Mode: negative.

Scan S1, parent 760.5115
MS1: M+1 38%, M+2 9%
758.1006	13
699.5239	13
699.4830	52
699.3901	26
674.5099	26
674.4917	85
673.4849	999
568.5510	13
496.5756	13
437.2502	26
435.2545	26
420.2536	13
419.2518	39
418.2426	26
417.2374	65
409.2368	82
392.2118	13
391.2189	195
389.9970	13
389.1982	26
320.7381	13
283.2614	26
281.2454	39
255.2319	119	C16H31O2-
253.2044	13
152.9956	26
94.9181	13
78.9627	26
-> Ion formula C40H75NO10P-; adduct and structure open. Class: Glycerophospholipids. Retention 3.4 min.

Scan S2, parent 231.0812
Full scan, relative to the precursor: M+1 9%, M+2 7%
185.0946	87	C8H13N2O3- (CH2S lost)
153.1032	131	C8H13N2O- (CH2O2S lost)
141.1028	44	C7H13N2O- (C2H2O2S lost)
108.0792	44
96.0329	44
84.0785	87
84.0437	44
74.0241	999	C2H4NO2-
42.0005	219
-> C9H15N2O3S-; most likely C9H16N2O3S as [M-H]-. No structure assigned. Class: Carboxylic acids and derivatives. Retention 3.4 min.
Ranked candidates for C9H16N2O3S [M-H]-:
- CCCC1NC(C(=O)NCC(=O)O)CS1 (in silico) (0.09)
- CC(C)C1NC(C(=O)NCC(=O)O)CS1 (in silico) (0.05)
- CC1NC(C(=O)NCC(=O)O)C(C)(C)S1 (in silico) (0.03)
- none of these (0.83)

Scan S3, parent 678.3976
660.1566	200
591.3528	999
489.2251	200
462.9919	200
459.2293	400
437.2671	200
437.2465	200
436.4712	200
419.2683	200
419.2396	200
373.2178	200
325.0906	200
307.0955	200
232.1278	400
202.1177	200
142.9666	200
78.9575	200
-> Not annotated. Retention 3.4 min.

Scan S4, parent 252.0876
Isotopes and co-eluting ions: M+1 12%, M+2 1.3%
208.0985	34	C11H14NO3- (CO2 lost)
180.0672	89	C9H10NO3- (C3H4O2 lost)
164.0744	17
163.0393	95	C9H7O3- (C3H7NO2 lost)
146.0443	54	C5H8NO4-
144.0440	35
136.0777	243	C8H10NO-
134.0593	104
132.0495	12
119.0475	434
107.0489	149	C7H7O-
106.0424	88
102.0551	85	C4H8NO2-
93.0356	38	C6H5O-
88.0410	999	C3H6NO2-
84.0451	21	C4H6NO-
78.9851	33
74.0242	57	C2H4NO2- glycinate
73.0301	23
72.0095	17
71.0125	12	C3H3O2-
70.0320	21
63.9631	24
58.0290	34	C2H4NO-
44.0139	104
43.0202	124
41.0057	34
-> Level 2: N-Lactoyl-tyrosine (N-Lac-Tyr) | C12H15NO5 | [M-H]- | CC(O)C(O)=NC(Cc1ccc(O)cc1)C(=O)O. Class: Organic acids and derivatives / Carboxylic acids and derivatives. Retention 3.5 min.

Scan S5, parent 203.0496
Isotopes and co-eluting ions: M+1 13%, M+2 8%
157.0613	39
125.0703	51
123.0560	13
113.0686	18
109.0426	13
84.0476	13
74.0241	999	C2H4NO2-
68.0484	22
56.0520	83	C3H6N-
42.0014	72
40.0201	13
-> C7H11N2O3S-; most likely C7H12N2O3S as [M-H]-. No structure assigned. Class: Carboxylic acids and derivatives. Retention 3.6 min.
Ranked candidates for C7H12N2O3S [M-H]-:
- O=C(O)CNC(=O)C1CCSCN1 (in silico) (0.13)
- 2-[(2-methyl-1,3-thiazolidine-4-carbonyl)amino]acetic acid, CC1NC(C(=O)NCC(=O)O)CS1 (0.06)
- none of these (0.81)

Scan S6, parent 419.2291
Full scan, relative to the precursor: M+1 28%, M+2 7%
419.2284	717	precursor
300.0207	34
287.1719	134	C12H23N4O4-
286.2012	101	C15H28NO4-
286.1798	34
244.1243	34
243.1132	34
242.1218	560
235.1004	34
224.9442	34
217.1066	34
217.1003	67	C17H13-
201.1242	285	C9H17N2O3-
200.0635	34
198.1225	67
183.1099	34
180.9790	67
166.0095	34
155.1145	34
146.0510	34
140.0732	67
138.9745	67
110.0677	67
96.9591	67
94.9235	34
88.0397	999	C3H6NO2-
87.0549	401	C3H7N2O-
82.0666	34
-> C21H31N4O5-; most likely C21H32N4O5 as [M-H]-. No structure assigned. Class: Polypeptides. Retention 3.6 min.
Ranked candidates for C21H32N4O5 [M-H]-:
- CC(C)CC(NC(=O)C(Cc1ccccc1)NC(=O)C(C)N)C(=O)NC(C)C(=O)O (in silico) (0.12)
- CCC(C)C(NC(=O)C(Cc1ccccc1)NC(=O)C(C)N)C(=O)NC(C)C(=O)O (in silico) (0.05)
- none of these (0.83)

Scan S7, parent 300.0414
282.0753	200
245.8817	200
227.8704	200
201.8323	200
198.9957	799
180.9734	400
156.0557	200
143.1113	200
141.8651	200
138.9795	200
138.9729	999
124.0400	200	C6H6NO2-
110.0618	599	C6H8NO-
100.0410	200	C4H6NO2-
96.9605	599	HO4S-
92.9285	400
79.9571	200
61.9895	200
59.0125	200	C2H3O2-
-> Ion formula C8H14NO9S-; adduct and structure open. Class: Organooxygen compounds. Retention 3.7 min.

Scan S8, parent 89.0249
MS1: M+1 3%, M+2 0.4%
89.0259	20	precursor
71.0196	25
44.9981	15
43.0202	999	C2H3O- (CH2O2 lost)
41.0057	762
-> Ion formula C3H5O3-; adduct and structure open. Retention 3.8 min.

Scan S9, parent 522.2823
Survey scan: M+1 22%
522.2774	34	precursor
435.2480	209
171.0070	68
152.9971	999	C3H6O5P-
78.9613	34
-> [M-H]- of LPS 18:1, C24H46NO9P. Retention 3.8 min.

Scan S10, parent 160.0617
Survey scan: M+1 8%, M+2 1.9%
88.0397	999	C3H6NO2- (C3H4O2 lost)
72.0452	500	C3H6NO- (C3H4O3 lost)
43.0174	749	C2H3O-
41.0030	250	C2HO-
-> C6H10NO4-; most likely C6H11NO4 as [M-H]-. No structure assigned. Class: Carboxylic acids and derivatives. Retention 3.8 min.
Ranked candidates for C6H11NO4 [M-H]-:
- 2-(2-hydroxypropanoylamino)propanoic acid, CC(O)C(=O)NC(C)C(=O)O (0.48)
- none of these (0.52)

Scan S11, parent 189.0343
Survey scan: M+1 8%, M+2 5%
187.0401	23
155.0428	11
143.0440	63
117.0263	11
115.0224	168	C5H7OS- (CH2N2O2 lost)
111.0561	48	C5H7N2O- (CH2O2S lost)
109.0426	15
99.0568	169	C4H7N2O- (C2H2O2S lost)
96.0315	25
93.0491	11
74.0254	999	C2H4NO2-
70.0284	57	C3H4NO-
42.0361	19
41.9987	40
40.0210	33
-> Formula only (level 4): ion C6H9N2O3S-; adduct uncertain. Retention 3.8 min.

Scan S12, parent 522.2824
436.2397	21
435.2483	460	C21H40O7P- (C3H5NO2 lost)
401.0543	21
250.9888	21
246.9912	43
240.0339	21
189.0286	107
171.0145	43
155.0445	43
152.9990	999
96.9674	43
78.9589	64	O3P-
-> [M-H]- of LPS 18:1, C24H46NO9P. Retention 3.8 min.

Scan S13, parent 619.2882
619.2806	999	precursor
617.3624	21
617.3415	21
604.2393	21
604.2255	42
561.2928	21
546.2941	42
546.2744	42
546.2547	21
545.2502	21
544.2532	21
463.2671	42
439.2114	21
315.0556	105
304.2335	21
303.2295	158	C18H32NaO2-
259.2406	21
241.0100	105
240.9969	21
223.0009	42
187.0438	21
152.9954	105
-> Ion formula C27H49NaO12P-; adduct and structure open. Class: Glycerophospholipids. This ion alone may not settle the call. Retention 3.9 min.

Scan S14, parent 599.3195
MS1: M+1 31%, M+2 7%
599.3176	999	precursor
597.4443	9
597.4202	9
586.3342	17
586.3138	9
556.3242	9
542.3442	9
542.3181	9
523.2737	9
444.9669	9
435.2688	17	C25H40O4P-
435.2453	49
435.2307	17	C24H36O5P-
346.0301	9
333.0511	9
315.0433	64
283.2611	43
241.0123	60
223.0011	26	C6H8O7P-
171.0016	26
154.0017	9
152.9955	186	C3H6O5P-
-> Fragments are those of a lysophosphatidylinositol. Mass fits LPI 18:0, C27H53O12P, as [M-H]-. The spectrum gives chain length, not branching or attachment site. Retention 3.9 min.

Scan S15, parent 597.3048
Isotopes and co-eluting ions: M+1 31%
597.3036	999	precursor
595.4061	11
544.2506	32
457.2296	22
417.2372	11
333.0589	11	C9H18O11P-
315.0435	145
281.2428	43
262.0016	11
259.0215	11	C6H12O9P-
241.0059	64
222.9907	22
170.9999	11
152.9955	241	C3H6O5P-
78.9564	11
-> Ion formula C27H50O12P-; adduct and structure open. Class: Glycerophospholipids. Retention 3.9 min.

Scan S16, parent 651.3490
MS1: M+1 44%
649.3279	999
649.2885	161
471.2924	482
471.2650	161	C28H40O4P-
469.2691	161
414.8869	161
335.2988	161
315.0534	482	C16H11O7-
241.0102	161	C6H10O8P-
152.9990	161
-> Fragments are those of a lysophosphatidylinositol. Mass fits LPI 22:2, C31H57O12P, as [M-H]-. Retention 3.9 min.

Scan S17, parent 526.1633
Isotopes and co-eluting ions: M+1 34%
526.1584	100
439.2625	50
407.2213	200
350.1412	100
290.1158	50
289.1329	100	C19H17N2O-
289.1186	250	C15H17N2O4-
286.1659	100
286.1469	50
255.1086	100
245.1290	100	C14H17N2O2-
237.0372	50	C15H9OS-
236.0388	663	C11H10NO3S-
229.1366	50
208.0420	100
192.0760	49	C9H10N3O2-
192.0487	999	C10H10NOS-
174.0583	100	C7H12NO2S-
158.0581	200	C5H8N3O3-
152.9940	150
127.0947	50
127.0852	100
117.9936	200
117.0340	50	C8H5O-
78.9565	50
74.0073	200	C2H4NS-
-> Ion formula C26H28N3O7S-; adduct and structure open. Class: Peptidomimetics. Retention 4.0 min.

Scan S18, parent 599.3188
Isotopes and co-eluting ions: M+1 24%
599.3149	999	precursor
419.2549	25	C21H40O6P-
315.0463	32
283.2615	45	C18H35O2-
241.0105	32	C6H10O8P-
152.9974	32
-> lysophosphatidylinositol; LPI 18:0; C27H53O12P; [M-H]-. Retention 4.0 min.

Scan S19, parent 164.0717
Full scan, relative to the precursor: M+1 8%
164.0725	11	precursor
147.0495	141
118.0728	15
118.0637	19
103.0554	999	C8H7- (CH3NO2 lost)
91.0539	49	C7H7- (C2H3NO2 lost)
77.0415	126
72.0094	495	C2H2NO2- (C7H8 lost)
44.9981	11
41.9987	20
-> Ion formula C9H10NO2-; adduct and structure open. Class: Carboxylic acids and derivatives. Retention 4.1 min.

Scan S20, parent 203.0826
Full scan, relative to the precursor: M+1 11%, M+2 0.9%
164.0671	10
159.0947	20
157.0824	20
147.0427	51
142.0675	193	C10H8N- (CH3NO2 lost)
130.0644	31
128.0563	10
116.0509	999	C8H6N- (C3H5NO2 lost)
103.0540	169
91.0633	10
91.0552	10
77.0415	20
74.0229	299
72.0118	51
59.0114	20
45.0019	20
-> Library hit: Tryptophan; C11H12N2O2; [M-H]-; NC(Cc1c[nH]c2ccccc12)C(=O)O. Class: Organoheterocyclic compounds / Indoles and derivatives. Retention 4.1 min.

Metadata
Organism: Homo sapiens
Mass spectrometer: ABI Sciex 6600 TripleTOF
Study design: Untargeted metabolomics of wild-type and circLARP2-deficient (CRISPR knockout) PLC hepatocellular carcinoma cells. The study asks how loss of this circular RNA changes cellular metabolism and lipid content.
Genotype: wild type
Strain: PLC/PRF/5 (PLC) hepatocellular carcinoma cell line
Material: Cultured cells
Sample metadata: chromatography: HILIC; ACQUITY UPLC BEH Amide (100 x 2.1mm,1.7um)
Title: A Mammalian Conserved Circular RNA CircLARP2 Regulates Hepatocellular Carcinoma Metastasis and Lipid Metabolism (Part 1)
